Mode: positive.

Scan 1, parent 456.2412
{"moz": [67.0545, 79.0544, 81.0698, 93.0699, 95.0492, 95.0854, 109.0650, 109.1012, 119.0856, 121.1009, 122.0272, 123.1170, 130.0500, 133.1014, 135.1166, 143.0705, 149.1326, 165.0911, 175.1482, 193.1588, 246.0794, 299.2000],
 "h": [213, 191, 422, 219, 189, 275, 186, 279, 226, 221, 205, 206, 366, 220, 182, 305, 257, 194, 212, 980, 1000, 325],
 "assignment": ["C5H7+", "C6H7+", "C6H9+", "C7H9+", "C6H7O+", "C7H11+", "C7H9O+", "C8H13+", "C9H11+", "C9H13+", "C3H8NO2S+", "C9H15+", "C5H8NO3+", "C10H13+", "C10H15+", "C7H11O3+", "C11H17+", "C10H13O2+", "C13H19+", "C13H21O+", "C10H16NO4S+", "C20H27O2+ (C3H11NO4S lost)"]}
Assignment: Ion formula probably C23H38NO6S+. RT = 13.3 min

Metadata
Organism or sample type: Homo sapiens
Method: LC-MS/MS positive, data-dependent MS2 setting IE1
Material: meconium
Dataset: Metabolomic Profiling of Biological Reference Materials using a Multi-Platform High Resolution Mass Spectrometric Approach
Keywords: Metabolomics, Biofluid
